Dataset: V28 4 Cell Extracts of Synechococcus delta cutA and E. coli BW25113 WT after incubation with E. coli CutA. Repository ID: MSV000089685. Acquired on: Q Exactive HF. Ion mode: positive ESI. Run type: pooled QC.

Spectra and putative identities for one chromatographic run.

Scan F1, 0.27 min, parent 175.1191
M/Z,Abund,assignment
60.056,58,
70.066,100,C4H8N+
72.081,17,C4H10N+
112.087,7,C5H10N3+ (loss of CH5NO2)
116.071,49,C5H10NO2+ from *CCCC(N)C(=O)O
130.097,20,C5H12N3O+ (loss of CH3NO)
152.938,6,
158.092,14,C6H12N3O2+ (loss of NH3)
175.118,39,C6H15N4O2+ precursor
What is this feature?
Arginine, C6H14N4O2, [M+H]+, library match (level 2). SMILES C(N)(CCCNC(=N)N)C(=O)O A positional isomer or stereoisomer could give the same spectrum. Compound class: Organic acids and derivatives > Carboxylic acids and derivatives.

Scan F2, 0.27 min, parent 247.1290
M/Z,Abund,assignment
69.071,6,C5H9+
72.081,44,C4H10N+
84.045,6,C4H6NO+
84.081,8,C5H10N+
86.097,100,C5H12N+
87.100,5,
88.040,23,C3H6NO2+
113.923,5,
124.087,12,
130.050,5,C5H8NO3+
132.102,27,C6H14NO2+
141.102,18,C7H13N2O+
148.061,10,C5H10NO4+ (loss of C5H9NO)
166.086,8,C9H12NO2+ (loss of CH7NO3)
166.984,9,
172.979,11,
183.113,8,C9H15N2O2+ (loss of CH2O2 + H2O)
187.107,8,
201.123,18,C9H17N2O3+ (loss of CH2O2)
212.092,7,C10H14NO4+ (loss of H2O + NH3)
232.935,10,
241.843,5,
What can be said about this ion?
Ion C10H19N2O5+, likely [M+H]+ of C10H18N2O5; structure open. Likely class: Carboxylic acids and derivatives.
Candidates for C10H18N2O5 [M+H]+, with the chance of each: Asp-Ile, CCC(C)C(NC(=O)C(N)CC(=O)O)C(=O)O, p=24% | aspartylleucine, CC(C)CC(NC(=O)C(N)CC(=O)O)C(=O)O, p=12% | other, p=64%

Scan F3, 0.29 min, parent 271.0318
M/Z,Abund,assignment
68.050,7,C4H6N+
92.050,21,C6H6N+ from *c1ccc(N)cc1
108.045,47,C6H6NO+
110.060,4,C6H8NO+
116.028,7,C3H6N3S+
156.011,100,C6H6NO2S+ from *S(=O)(=O)c1ccc(N)cc1
What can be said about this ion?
[M+H]+, C9H10N4O2S2, Cc1nnc(NS(=O)(=O)c2ccc(N)cc2)s1, sulfamethizole [level 2]. Compound class: Benzenoids / Benzene and substituted derivatives.

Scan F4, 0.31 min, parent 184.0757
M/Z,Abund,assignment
84.960,5,
113.092,2,
129.070,11,C10H9+ (loss of C2HNO)
156.081,14,C11H10N+ (loss of CO)
156.974,3,
158.023,2,
161.010,4,
166.065,2,C12H8N+ (loss of H2O)
167.074,4,C12H9N+•
184.076,100,C12H10NO+ precursor
What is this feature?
Composition C12H10NO+; not identified further.
Candidates for C12H9NO [M+H]+, with the chance of each: Phenoxazine, c1ccc2c(c1)Nc1ccccc1O2, p=16% | 1,3-dihydrobenzo[de]quinolin-2-one, O=C1Cc2cccc3cccc(c23)N1, p=3% | other, p=81%

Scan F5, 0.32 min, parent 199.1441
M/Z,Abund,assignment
72.045,6,C3H6NO+
74.097,100,C4H12N+
83.086,6,C6H11+
100.076,39,C5H10NO+ (loss of C5H9NO)
What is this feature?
Composition C10H19N2O2+; not identified further.

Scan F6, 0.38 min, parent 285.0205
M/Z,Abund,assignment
68.050,4,C4H6N+
92.050,19,C6H6N+ from *c1ccc(N)cc1
97.887,4,
108.045,46,C6H6NO+
110.060,4,C6H8NO+
130.016,4,C4H5ClN3+ from *Nc1ccc(Cl)nn1
156.011,100,C6H6NO2S+ from *S(=O)(=O)c1ccc(N)cc1
224.905,5,
265.755,4,
268.978,10,
270.976,7,
Best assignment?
C10H9ClN4O2S, seen as [M+H]+. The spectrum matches Sulfachloropyridazine, Nc1ccc(S(=O)(=O)Nc2ccc(Cl)nn2)cc1 (MSI level 2).

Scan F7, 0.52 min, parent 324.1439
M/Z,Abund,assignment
89.872,6,
164.107,56,C10H14NO+
216.102,27,C13H14NO2+
224.921,8,
233.102,9,C10H17O6+ (loss of C6H5N)
234.112,100,C13H16NO3+ (loss of C3H6O3)
262.144,53,C15H20NO3+ (loss of CH2O3)
280.157,13,
324.144,10,C16H22NO6+ precursor
Best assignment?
Tentative composition C16H22NO6+.

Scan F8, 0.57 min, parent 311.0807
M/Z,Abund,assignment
68.050,8,
92.050,18,C6H6N+ from *c1ccc(N)cc1
108.045,46,C6H6NO+
155.069,6,
156.011,91,C6H6NO2S+ from *S(=O)(=O)c1ccc(N)cc1
156.077,100,C6H10N3O2+ from *Nc1cc(OC)nc(OC)n1
173.058,6,
218.023,16,C6H8N3O4S+ from *S(=O)(=O)Nc1cc(OC)nc(OC)n1
224.183,5,
230.079,4,
236.033,6,
245.103,21,C12H13N4O2+ (loss of H2O2S)
311.081,83,C12H15N4O4S+ precursor
Annotation?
Neutral formula C12H14N4O4S ([M+H]+); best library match Sulfadimethoxine, SMILES COc1cc(NS(=O)(=O)c2ccc(N)cc2)nc(OC)n1. No standard was run, so an isomer is possible. Class: Benzene and substituted derivatives.

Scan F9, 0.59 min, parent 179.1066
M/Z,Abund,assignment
59.050,100,C3H7O+
89.025,4,
91.054,10,C7H7+ (loss of C4H8O2)
95.061,8,
119.086,45,C9H11+ (loss of C2H4O2)
121.065,16,C8H9O+ (loss of C3H6O)
133.064,13,C9H9O+ (loss of C2H6O)
137.082,31,
161.096,71,C11H13O+ (loss of H2O)
164.040,9,
179.106,22,C11H15O2+ precursor
What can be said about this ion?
Composition C11H15O2+; not identified further. May be an in-source fragment.

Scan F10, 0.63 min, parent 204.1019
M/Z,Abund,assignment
176.107,42,C11H14NO+ (loss of CO)
204.102,100,C12H14NO2+ precursor
Annotation?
Composition C12H14NO2+; not identified further.

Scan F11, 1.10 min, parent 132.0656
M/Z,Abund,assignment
56.050,23,C3H6N+ (loss of C2H4O3)
57.034,80,C3H5O+ (loss of C2H5NO2)
58.029,19,C2H4NO+ (loss of C3H6O2)
58.065,7,C3H8N+ (loss of C2H2O3)
68.050,10,C4H6N+ (loss of CH2O2 + H2O)
69.034,9,C4H5O+ (loss of CH5NO2)
74.097,5,
84.045,19,C4H6NO+ (loss of CH4O2)
86.061,10,C4H8NO+ (loss of CH2O2)
90.904,32,
96.045,6,C5H6NO+ (loss of 2 H2O)
97.008,7,
99.004,14,
114.055,8,C5H8NO2+ (loss of H2O)
119.009,6,
122.019,25,
132.066,100,C5H10NO3+ precursor
What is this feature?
Composition C5H10NO3+; not identified further.
Candidates for C5H9NO3 [M+H]+, with the chance of each: [2-(hydroxymethyl)-4,5-dihydro-1,3-oxazol-4-yl]methanol, OCC1=NC(CO)CO1, p=16% | 2-(hydroxymethyl)-3,4-dihydro-2H-pyrrole-3,4-diol, OCC1N=CC(O)C1O, p=12% | 5-(hydroxymethyl)-4,6-dihydro-1,3-oxazin-5-ol, OCC1(O)CN=COC1, p=3% | other, p=69%

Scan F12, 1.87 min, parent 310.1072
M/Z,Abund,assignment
74.935,4,
195.962,4,
210.054,6,
223.743,7,
229.747,3,
238.086,52,C15H12NO2+ (loss of C3H4O2)
282.076,58,C16H12NO4+ (loss of C2H4)
310.107,100,C18H16NO4+ precursor
Annotation?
Composition C18H16NO4+; not identified further.
Candidates for C18H15NO4 [M+H]+, with the chance of each: ethyl 4-(1,3-dioxo-4H-isoquinolin-2-yl)benzoate, CCOC(=O)c1ccc(N2C(=O)Cc3ccccc3C2=O)cc1, p=8% | ethyl 2-(4-hydroxyphenyl)-4-oxoquinoline-1-carboxylate, CCOC(=O)n1c(-c2ccc(O)cc2)cc(=O)c2ccccc21, p=3% | ethyl N-(2-oxo-3-phenylchromen-7-yl)carbamate, CCOC(=O)Nc1ccc2cc(-c3ccccc3)c(=O)oc2c1, p=3% | other, p=86%

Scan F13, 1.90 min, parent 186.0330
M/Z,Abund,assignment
54.035,9,C3H4N+
68.050,18,C4H6N+
81.045,43,C4H5N2+
95.061,100,C5H7N2+ (loss of CHNO2S)
105.045,5,C6H5N2+ (loss of H3NO2S)
122.071,76,C6H8N3+ (loss of O2S)
125.071,22,
Best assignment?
Composition C6H8N3O2S+; not identified further.

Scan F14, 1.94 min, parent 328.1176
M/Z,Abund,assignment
210.055,13,C13H8NO2+
210.090,8,
212.107,6,C14H14NO+
238.086,100,C15H12NO2+ (loss of C3H6O3)
256.096,6,
282.076,69,C16H12NO4+ (loss of C2H6O)
284.128,17,C17H18NO3+ (loss of CO2)
310.107,93,
328.117,19,C18H18NO5+ precursor
Which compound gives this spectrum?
Ion C18H18NO5+, likely [M+H]+ of C18H17NO5; structure open.

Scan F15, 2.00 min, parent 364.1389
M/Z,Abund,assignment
177.079,5,
178.087,43,C10H12NO2+
179.094,5,
180.102,10,C10H14NO2+
188.107,61,C12H14NO+
206.117,11,C12H16NO2+
212.107,6,C14H14NO+
224.166,7,
228.065,86,C13H10NO3+
228.102,25,C14H14NO2+
244.059,5,
246.076,37,
256.096,57,C15H14NO3+
272.090,10,
274.107,59,C15H16NO4+ (loss of C3H6O3)
284.128,5,C17H18NO3+ (loss of CH4O4)
300.086,13,
318.097,100,C16H16NO6+ (loss of C2H6O)
336.107,14,
346.128,6,
What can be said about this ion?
Ion C18H22NO7+, likely [M+H]+ of C18H21NO7; structure open.

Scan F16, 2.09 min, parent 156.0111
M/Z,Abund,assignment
65.039,32,C5H5+ (loss of CHNO2S)
68.050,21,C4H6N+ (loss of C2O2S)
92.050,85,C6H6N+ from *c1ccc(N)cc1
108.045,100,C6H6NO+ (loss of OS)
110.060,35,
156.011,5,C6H6NO2S+ precursor
Annotation?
Best structure, with high confidence: Sulfanilic acid, Nc1ccc(S(=O)(=O)O)cc1 (C6H7NO3S, [M+H-H2O]+). Likely class: Benzene and substituted derivatives.
Candidates for C6H7NO3S [M+H-H2O]+, with the chance of each: Sulfanilic acid, Nc1ccc(S(=O)(=O)O)cc1, p=99% | other, p=1%

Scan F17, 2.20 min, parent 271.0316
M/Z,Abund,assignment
68.050,7,C4H6N+
92.050,19,C6H6N+ from *c1ccc(N)cc1
108.045,45,C6H6NO+
110.060,4,C6H8NO+
116.028,5,C3H6N3S+
156.011,100,C6H6NO2S+ from *S(=O)(=O)c1ccc(N)cc1
271.032,5,C9H11N4O2S2+ precursor
What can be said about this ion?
C9H10N4O2S2, seen as [M+H]+. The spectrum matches sulfamethizole, Cc1nnc(NS(=O)(=O)c2ccc(N)cc2)s1 (MSI level 2). A positional isomer or stereoisomer could give the same spectrum. Class: Benzene and substituted derivatives.

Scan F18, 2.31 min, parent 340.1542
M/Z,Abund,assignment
58.066,100,C3H8N+
90.922,4,
98.060,4,C5H8NO+
179.085,37,C14H11+
193.065,6,C14H9O+
195.081,5,C14H11O+
203.894,4,
224.898,5,
250.106,8,
276.086,6,
322.144,54,C20H20NO3+ (loss of H2O)
What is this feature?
Composition C20H22NO4+; not identified further.
